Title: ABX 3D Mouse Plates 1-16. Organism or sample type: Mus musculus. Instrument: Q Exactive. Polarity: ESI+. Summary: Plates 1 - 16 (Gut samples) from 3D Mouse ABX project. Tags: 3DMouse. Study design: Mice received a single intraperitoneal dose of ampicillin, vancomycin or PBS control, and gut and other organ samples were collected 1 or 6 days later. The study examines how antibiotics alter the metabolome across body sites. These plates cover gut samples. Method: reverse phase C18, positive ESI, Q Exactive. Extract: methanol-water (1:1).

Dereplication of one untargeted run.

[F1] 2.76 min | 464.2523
(70.066, 91) <C4H8N+>,(72.081, 55) <C4H10N+>,(84.045, 31) <C4H6NO+>,(84.081, 37) <C5H10N+>,(86.097, 114) <C5H12N+>,(110.071, 20) <C5H8N3+>,(120.081, 24) <C8H10N+>,(129.102, 53) <C6H13N2O+>,(156.077, 24) <C6H10N3O2+>,(464.253, 999) <C25H35N3NaO4+ (precursor)>
Interpretation: Ion C25H35N3NaO4+, likely [M+Na]+ of C25H35N3O4; structure open. Class: Phenols. This ion alone may not settle the call. (p = 0.91)

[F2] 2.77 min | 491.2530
(70.066, 829) <C4H8N+>,(72.081, 763) <C4H10N+>,(84.081, 235) <C5H10N+>,(86.097, 999) <C5H12N+>,(110.072, 337) <C5H8N3+>,(120.081, 262) <C8H10N+>,(129.102, 249) <C6H13N2O+>,(215.140, 301) <C10H19N2O3+>,(243.134, 344) <C11H19N2O4+>,(249.127, 240)
Interpretation: Ion C21H39N4O7S+, likely [M+H]+ of C21H38N4O7S; structure open. (p = 0.98).
Candidates for C21H38N4O7S [M+H]+, with the chance of each: 15% CSCCC(NC(=O)C(NC(=O)C(CCC(=O)O)NC(=O)C(N)CC(C)C)C(C)C)C(=O)O (in silico) | 3% CCC(C)C(N)C(=O)NC(CCC(=O)O)C(=O)NC(C(=O)NC(CCSC)C(=O)O)C(C)C (in silico) | 82% not listed

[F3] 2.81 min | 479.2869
(69.070, 30),(70.066, 82) <C4H8N+>,(84.081, 29),(86.097, 999) <C5H12N+>,(136.076, 35),(157.134, 299) <C8H17N2O+>,(182.082, 57) <C9H12NO3+>,(185.129, 286) <C9H17N2O2+>,(295.165, 169) <C15H23N2O4+ (loss of C9H16N2O2)>,(298.213, 30)
Interpretation: Ion C24H39N4O6+, likely [M+H]+ of C24H38N4O6; structure open. (p = 0.99).
Candidates for C24H38N4O6 [M+H]+, with the chance of each: 7% CCC(C)C(NC(=O)C(C)N)C(=O)NC(C(=O)NC(Cc1ccc(O)cc1)C(=O)O)C(C)CC (in silico) | 3% CCC(C)C(NC(=O)C(C)N)C(=O)NC(CC(C)C)C(=O)NC(Cc1ccc(O)cc1)C(=O)O (in silico) | 90% not listed

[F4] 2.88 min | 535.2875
(84.045, 322) <C4H6NO+>,(86.097, 697) <C5H12N+>,(120.081, 999) <C8H10N+>,(128.082, 242) <C5H10N3O+>,(129.066, 289) <C5H9N2O2+>,(146.093, 151) <C5H12N3O2+>,(211.119, 191) <C9H15N4O2+>,(239.114, 247) <C10H15N4O3+>,(240.098, 273) <C10H14N3O4+>,(279.171, 203) <C15H23N2O3+>
Interpretation: Ion C25H39N6O7+, likely [M+H]+ of C25H38N6O7; structure open. Class: Polypeptides. (p = 0.99).
Candidates for C25H38N6O7 [M+H]+, with the chance of each: 7% CCC(C)C(NC(=O)C(Cc1ccccc1)NC(=O)C(CCC(N)=O)NC(=O)C(N)CCC(N)=O)C(=O)O (in silico) | 7% CC(C)CC(NC(=O)C(Cc1ccccc1)NC(=O)C(CCC(N)=O)NC(=O)C(N)CCC(N)=O)C(=O)O (in silico) | 86% not listed

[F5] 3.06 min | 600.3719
(72.081, 421) <C4H10N+>,(84.045, 309) <C4H6NO+>,(86.097, 999) <C5H12N+>,(128.082, 316) <C5H10N3O+>,(129.066, 341) <C5H9N2O2+>,(146.093, 272) <C5H12N3O2+>,(239.114, 500) <C10H15N4O3+>,(240.098, 598) <C10H14N3O4+>,(257.125, 336) <C10H17N4O4+>,(353.182, 472) <C16H25N4O5+>
Interpretation: Ion C27H50N7O8+, likely [M+H]+ of C27H49N7O8; structure open. Class: Carboxylic acids and derivatives. (p = 0.99)

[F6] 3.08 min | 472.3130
(70.066, 308) <C4H8N+>,(72.081, 933) <C4H10N+>,(86.097, 999) <C5H12N+>,(120.081, 190) <C8H10N+>,(129.102, 161) <C6H13N2O+>,(196.145, 241) <C10H18N3O+>,(197.129, 215) <C10H17N2O2+>,(214.155, 240) <C10H20N3O2+>,(224.140, 161) <C11H18N3O2+>,(242.151, 166) <C11H20N3O3+>
Interpretation: Ion C22H42N5O6+, likely [M+H]+ of C22H41N5O6; structure open. Class: Carboxylic acids and derivatives. (p = 0.98)

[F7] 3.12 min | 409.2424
(70.065, 125) <C4H8N+>,(72.081, 73) <C4H10N+>,(84.044, 22) <C4H6NO+>,(84.081, 73) <C5H10N+>,(86.097, 233) <C5H12N+>,(110.072, 77) <C5H8N3+>,(120.081, 129) <C8H10N+>,(129.102, 59) <C6H13N2O+>,(136.076, 66) <C8H10NO+>,(409.243, 999) <C18H34N4NaO5+ (precursor)>
Interpretation: Ion C18H34N4NaO5+, likely [M+Na]+ of C18H34N4O5; structure open. This ion alone may not settle the call. (p = 0.91)

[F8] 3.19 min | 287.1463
(70.065, 33) <C4H8N+>,(86.097, 25),(119.006, 20),(120.081, 36),(127.872, 20),(129.844, 22),(130.065, 153),(138.987, 23),(269.136, 788) <C10H17N6O3+ (loss of H2O)>,(287.147, 999) <C10H19N6O4+ (precursor)>
Interpretation: Level 4: C10H18N6O4 | [M+H]+.

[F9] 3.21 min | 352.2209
(70.066, 226) <C4H8N+>,(72.081, 48) <C4H10N+>,(84.045, 36) <C4H6NO+>,(84.081, 102) <C5H10N+>,(86.097, 328) <C5H12N+>,(120.081, 229) <C8H10N+>,(136.076, 35) <C8H10NO+>,(158.092, 35) <C6H12N3O2+ (loss of C10H19NaO2)>,(162.056, 175) <C9H8NO2+ (loss of C7H23N2NaO2)>,(352.221, 999) <C16H31N3NaO4+ (precursor)>
Interpretation: Ion C16H31N3NaO4+, likely [M+Na]+ of C16H31N3O4; structure open. Class: Polypeptides. This ion alone may not settle the call. (p = 0.92)

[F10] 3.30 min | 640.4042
(70.066, 999) <C4H8N+>,(71.069, 100),(84.045, 89) <C4H6NO+>,(86.097, 266) <C5H12N+>,(101.071, 91) <C4H9N2O+>,(120.081, 86) <C8H10N+>,(183.150, 348) <C10H19N2O+>,(187.145, 183) <C9H19N2O2+>,(211.145, 198) <C11H19N2O2+>,(215.140, 76) <C10H19N2O3+>
Interpretation: Composition C30H54N7O8+; not identified further. (p = 0.95)

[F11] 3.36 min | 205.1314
(78.106, 29),(116.986, 20),(126.983, 21),(141.025, 21),(141.978, 31),(146.060, 50),(178.121, 730) <C9H17NNaO+ (loss of HCN)>,(188.071, 105),(205.132, 999) <C10H18N2NaO+ (precursor)>
Interpretation: Composition C10H18N2NaO+; not identified further. (p = 0.94)

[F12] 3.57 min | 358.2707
(70.065, 225) <C4H8N+>,(72.081, 407) <C4H10N+>,(84.081, 37),(86.097, 999) <C5H12N+>,(120.081, 27),(146.118, 295) <C7H16NO2+>,(185.165, 668) <C10H21N2O+ (loss of C8H15NO3)>,(213.161, 278) <C11H21N2O2+ (loss of C7H15NO2)>,(232.232, 21),(233.143, 25)
Interpretation: Ion C18H36N3O4+, likely [M+H]+ of C18H35N3O4; structure open. Class: Polypeptides. (p = 0.99)
